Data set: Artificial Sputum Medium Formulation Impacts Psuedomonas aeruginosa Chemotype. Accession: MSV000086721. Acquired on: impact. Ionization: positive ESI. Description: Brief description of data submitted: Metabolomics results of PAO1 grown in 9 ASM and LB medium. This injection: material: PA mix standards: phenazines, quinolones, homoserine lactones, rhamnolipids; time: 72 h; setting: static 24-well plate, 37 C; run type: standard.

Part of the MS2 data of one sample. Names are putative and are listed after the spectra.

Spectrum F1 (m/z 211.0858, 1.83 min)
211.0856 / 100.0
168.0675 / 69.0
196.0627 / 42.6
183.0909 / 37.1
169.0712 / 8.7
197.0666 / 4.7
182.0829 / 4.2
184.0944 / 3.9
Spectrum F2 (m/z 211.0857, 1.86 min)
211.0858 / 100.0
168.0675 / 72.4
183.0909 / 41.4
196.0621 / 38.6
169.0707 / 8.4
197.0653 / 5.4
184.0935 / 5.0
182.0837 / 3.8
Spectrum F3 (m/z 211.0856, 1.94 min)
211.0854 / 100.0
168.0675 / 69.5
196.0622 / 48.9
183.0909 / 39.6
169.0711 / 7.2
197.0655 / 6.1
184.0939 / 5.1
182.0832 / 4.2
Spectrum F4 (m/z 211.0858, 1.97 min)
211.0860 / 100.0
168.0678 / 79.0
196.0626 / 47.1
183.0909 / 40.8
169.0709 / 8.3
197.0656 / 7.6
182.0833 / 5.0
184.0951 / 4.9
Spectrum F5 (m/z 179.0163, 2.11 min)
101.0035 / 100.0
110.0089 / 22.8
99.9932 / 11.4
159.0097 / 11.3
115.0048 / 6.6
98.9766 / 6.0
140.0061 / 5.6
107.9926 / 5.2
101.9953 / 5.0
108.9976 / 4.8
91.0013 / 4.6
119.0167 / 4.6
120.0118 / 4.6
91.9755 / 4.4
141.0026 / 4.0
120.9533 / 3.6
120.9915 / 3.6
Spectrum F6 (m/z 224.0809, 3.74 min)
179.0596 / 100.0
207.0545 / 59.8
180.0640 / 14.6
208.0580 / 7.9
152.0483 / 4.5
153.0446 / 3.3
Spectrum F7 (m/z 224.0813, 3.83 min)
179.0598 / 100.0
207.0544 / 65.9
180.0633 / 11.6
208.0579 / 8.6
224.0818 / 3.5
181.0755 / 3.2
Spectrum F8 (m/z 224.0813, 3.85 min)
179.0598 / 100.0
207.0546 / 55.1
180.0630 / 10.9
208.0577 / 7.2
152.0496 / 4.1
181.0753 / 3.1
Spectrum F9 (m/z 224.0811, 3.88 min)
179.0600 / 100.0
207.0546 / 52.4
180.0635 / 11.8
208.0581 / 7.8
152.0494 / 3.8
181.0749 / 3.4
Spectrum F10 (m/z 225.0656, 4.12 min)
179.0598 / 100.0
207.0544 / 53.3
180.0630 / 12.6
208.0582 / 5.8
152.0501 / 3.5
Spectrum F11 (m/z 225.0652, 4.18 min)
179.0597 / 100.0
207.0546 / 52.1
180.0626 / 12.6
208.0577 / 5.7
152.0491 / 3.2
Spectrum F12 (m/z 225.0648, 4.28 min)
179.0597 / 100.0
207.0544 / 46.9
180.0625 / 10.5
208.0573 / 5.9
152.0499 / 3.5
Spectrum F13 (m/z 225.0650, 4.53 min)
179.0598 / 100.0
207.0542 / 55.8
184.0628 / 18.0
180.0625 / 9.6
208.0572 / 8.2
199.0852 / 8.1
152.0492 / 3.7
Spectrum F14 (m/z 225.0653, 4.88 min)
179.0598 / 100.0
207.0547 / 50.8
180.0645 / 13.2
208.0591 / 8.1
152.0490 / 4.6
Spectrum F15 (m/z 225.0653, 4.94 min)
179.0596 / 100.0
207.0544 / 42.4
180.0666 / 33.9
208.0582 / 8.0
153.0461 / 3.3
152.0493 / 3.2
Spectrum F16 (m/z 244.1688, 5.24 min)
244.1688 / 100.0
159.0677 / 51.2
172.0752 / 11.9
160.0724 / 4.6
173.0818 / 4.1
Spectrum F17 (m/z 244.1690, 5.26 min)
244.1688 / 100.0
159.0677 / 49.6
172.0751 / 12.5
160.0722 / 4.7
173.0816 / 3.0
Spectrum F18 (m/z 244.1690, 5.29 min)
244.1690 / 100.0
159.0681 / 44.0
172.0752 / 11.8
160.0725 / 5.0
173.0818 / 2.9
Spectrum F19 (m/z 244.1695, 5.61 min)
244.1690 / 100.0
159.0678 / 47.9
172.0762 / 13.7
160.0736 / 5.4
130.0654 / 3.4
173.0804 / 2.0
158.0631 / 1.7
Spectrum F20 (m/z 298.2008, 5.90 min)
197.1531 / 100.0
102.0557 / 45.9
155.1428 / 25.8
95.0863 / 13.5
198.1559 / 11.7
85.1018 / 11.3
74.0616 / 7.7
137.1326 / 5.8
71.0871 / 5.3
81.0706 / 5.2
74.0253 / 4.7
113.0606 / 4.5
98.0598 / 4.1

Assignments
F1 (211.0858): Pyocyanin, C13H10N2O, [M+H]+, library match (level 2). SMILES Cn1c2cccc(=O)c-2nc2ccccc21.
Peak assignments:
m/z 168.0675 C11H8N2+•
m/z 183.0909 C12H11N2+ (CO lost)
m/z 196.0627 C12H8N2O+•
m/z 211.0856 C13H11N2O+ (precursor)
F2 (211.0857): C13H10N2O, seen as [M+H]+; assigned to Pyocyanin, C[n+]1c2ccccc2nc2c([O-])cccc21. Likely class: Diazanaphthalenes.
Ranked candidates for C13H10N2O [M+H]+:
Pyocyanin, C[n+]1c2ccccc2nc2c([O-])cccc21 0.90
none of these 0.10
Peak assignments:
m/z 168.0675 C11H8N2+•
m/z 183.0909 C12H11N2+ (CO lost)
m/z 211.0858 C13H11N2O+ (precursor)
F3 (211.0856): C13H10N2O, seen as [M+H]+; assigned to Pyocyanin, C[n+]1c2ccccc2nc2c([O-])cccc21. Likely class: Diazanaphthalenes. Estimated probability 0.90.
Ranked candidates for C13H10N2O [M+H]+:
Pyocyanin, C[n+]1c2ccccc2nc2c([O-])cccc21 0.90
none of these 0.10
Peak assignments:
m/z 168.0675 C11H8N2+•
m/z 183.0909 C12H11N2+ (CO lost)
m/z 196.0622 C12H8N2O+•
m/z 211.0854 C13H11N2O+ (precursor)
F4 (211.0858): Level 2: Pyocyanin | C13H10N2O | [M+H]+ | Cn1c2cccc(=O)c-2nc2ccccc21.
Peak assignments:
m/z 168.0678 C11H8N2+•
m/z 183.0909 C12H11N2+ (CO lost)
m/z 196.0626 C12H8N2O+•
m/z 211.0860 C13H11N2O+ (precursor)
F5 (179.0163): Ion formula C4H12NaO2S2+; adduct and structure open. Another ion of the same compound would help confirm this.
Peak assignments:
m/z 101.0035 C2H6NaOS+ (C2H6OS lost)
F6 (224.0809): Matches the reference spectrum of phenazine-1-carboxamide. Formula C13H9N3O, ion [M+H]+, structure NC(=O)c1cccc2nc3ccccc3nc12.
Peak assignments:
m/z 179.0596 C12H7N2+ (CH3NO lost)
m/z 207.0545 C13H7N2O+ (NH3 lost)
F7 (224.0813): Level 2: phenazine-1-carboxamide | C13H9N3O | [M+H]+ | O=C(N)c1cccc2nc3ccccc3nc12.
Peak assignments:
m/z 179.0598 C12H7N2+ (CH3NO lost)
m/z 207.0544 C13H7N2O+ (NH3 lost)
m/z 224.0818 C13H10N3O+ (precursor)
F8 (224.0813): phenazine-1-carboxamide, C13H9N3O, [M+H]+, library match (level 2). SMILES NC(=O)c1cccc2nc3ccccc3nc12.
Peak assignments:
m/z 152.0496 C11H6N+ (C2H4N2O lost)
m/z 179.0598 C12H7N2+ (CH3NO lost)
m/z 207.0546 C13H7N2O+ (NH3 lost)
F9 (224.0811): C13H9N3O, seen as [M+H]+; assigned to phenazine-1-carboxamide, NC(=O)c1cccc2nc3ccccc3nc12. Likely class: Diazanaphthalenes. Estimated probability 0.94.
Ranked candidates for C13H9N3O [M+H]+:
phenazine-1-carboxamide, NC(=O)c1cccc2nc3ccccc3nc12 0.94
none of these 0.06
Peak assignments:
m/z 179.0600 C12H7N2+ (CH3NO lost)
m/z 207.0546 C13H7N2O+ (NH3 lost)
F10 (225.0656): Level 2: phenazine-1-carboxylic acid | C13H8N2O2 | [M+H]+ | O=C(O)c1cccc2nc3ccccc3nc12.
Peak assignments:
m/z 152.0501 C11H6N+ (C2H3NO2 lost)
m/z 179.0598 C12H7N2+ (CH2O2 lost)
m/z 207.0544 C13H7N2O+ (H2O lost)
F11 (225.0652): phenazine-1-carboxylic acid, C13H8N2O2, [M+H]+, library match (level 2). SMILES O=C(O)c1cccc2nc3ccccc3nc12. (Organoheterocyclic compounds / Diazanaphthalenes).
Peak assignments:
m/z 152.0491 C11H6N+ (C2H3NO2 lost)
m/z 179.0597 C12H7N2+ (CH2O2 lost)
m/z 207.0546 C13H7N2O+ (H2O lost)
F12 (225.0648): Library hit: phenazine-1-carboxylic acid; C13H8N2O2; [M+H]+; O=C(O)c1cccc2nc3ccccc3nc12. Belongs to Diazanaphthalenes.
Peak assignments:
m/z 152.0499 C11H6N+ (C2H3NO2 lost)
m/z 179.0597 C12H7N2+ (CH2O2 lost)
m/z 207.0544 C13H7N2O+ (H2O lost)
F13 (225.0650): Putatively phenazine-1-carboxylic acid (C13H8N2O2, [M+H]+): O=C(O)c1cccc2nc3ccccc3nc12. Class: Diazanaphthalenes.
Peak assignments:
m/z 152.0492 C11H6N+ (C2H3NO2 lost)
m/z 179.0598 C12H7N2+ (CH2O2 lost)
F14 (225.0653): Level 2: phenazine-1-carboxylic acid | C13H8N2O2 | [M+H]+ | n1c2ccccc2nc2c(C(=O)O)cccc12. Class: Organoheterocyclic compounds / Diazanaphthalenes.
Peak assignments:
m/z 152.0490 C11H6N+ (C2H3NO2 lost)
m/z 179.0598 C12H7N2+ (CH2O2 lost)
m/z 207.0547 C13H7N2O+ (H2O lost)
F15 (225.0653): C13H8N2O2, seen as [M+H]+; assigned to phenazine-1-carboxylic acid, O=C(O)c1cccc2nc3ccccc3nc12. Likely class: Diazanaphthalenes. Estimated probability 0.96.
Ranked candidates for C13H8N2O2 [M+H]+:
phenazine-1-carboxylic acid, O=C(O)c1cccc2nc3ccccc3nc12 0.96
none of these 0.04
Peak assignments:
m/z 179.0596 C12H7N2+ (CH2O2 lost)
F16 (244.1688): C16H21NO, seen as [M+H]+; assigned to HHQ, CCCCCCCc1cc(=O)c2ccccc2[nH]1. Likely class: Quinolines and derivatives. Estimated probability 1.00.
Ranked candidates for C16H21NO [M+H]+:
HHQ, CCCCCCCc1cc(=O)c2ccccc2[nH]1 1.00
none of these 0.00
Peak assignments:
m/z 159.0677 C10H9NO+•
m/z 172.0752 C11H10NO+ (C5H12 lost)
m/z 244.1688 C16H22NO+ (precursor)
F17 (244.1690): C16H21NO, seen as [M+H]+; assigned to HHQ, CCCCCCCc1cc(=O)c2ccccc2[nH]1. Estimated probability 1.00.
Ranked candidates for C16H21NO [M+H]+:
HHQ, CCCCCCCc1cc(=O)c2ccccc2[nH]1 1.00
none of these 0.00
Peak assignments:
m/z 159.0677 C10H9NO+•
m/z 172.0751 C11H10NO+ (C5H12 lost)
m/z 244.1688 C16H22NO+ (precursor)
F18 (244.1690): C16H21NO, seen as [M+H]+; assigned to HHQ, CCCCCCCc1cc(=O)c2ccccc2[nH]1. Likely class: Quinolines and derivatives. Estimated probability 1.00.
Ranked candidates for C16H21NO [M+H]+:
HHQ, CCCCCCCc1cc(=O)c2ccccc2[nH]1 1.00
none of these 0.00
Peak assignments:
m/z 159.0681 C10H9NO+•
m/z 172.0752 C11H10NO+ (C5H12 lost)
m/z 244.1690 C16H22NO+ (precursor)
F19 (244.1695): C16H21NO, seen as [M+H]+; assigned to HHQ, CCCCCCCc1cc(=O)c2ccccc2[nH]1. Likely class: Quinolines and derivatives.
Ranked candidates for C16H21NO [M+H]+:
HHQ, CCCCCCCc1cc(=O)c2ccccc2[nH]1 0.99
none of these 0.01
Peak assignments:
m/z 130.0654 C9H8N+ (C7H14O lost)
m/z 159.0678 C10H9NO+•
m/z 172.0762 C11H10NO+ (C5H12 lost)
m/z 244.1690 C16H22NO+ (precursor)
F20 (298.2008): C16H27NO4, seen as [M+H]+; assigned to 3-oxo-C12 homoserine lactone, CCCCCCCCCC(=O)CC(=O)NC1CCOC1=O. Likely class: Carboxylic acids and derivatives. Estimated probability 1.00.
Ranked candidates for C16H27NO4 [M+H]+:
3-oxo-C12 homoserine lactone, CCCCCCCCCC(=O)CC(=O)NC1CCOC1=O 1.00
none of these 0.00
Peak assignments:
m/z 81.0706 C6H9+
m/z 85.1018 C6H13+
m/z 95.0863 C7H11+
m/z 98.0598 C5H8NO+
m/z 102.0557 C4H8NO2+ (C12H20O2 lost)
m/z 113.0606 C6H9O2+ (C10H19NO2 lost)
m/z 137.1326 C10H17+ (C6H11NO4 lost)
m/z 155.1428 C10H19O+ (C6H9NO3 lost)
m/z 197.1531 C12H21O2+ (C4H7NO2 lost)
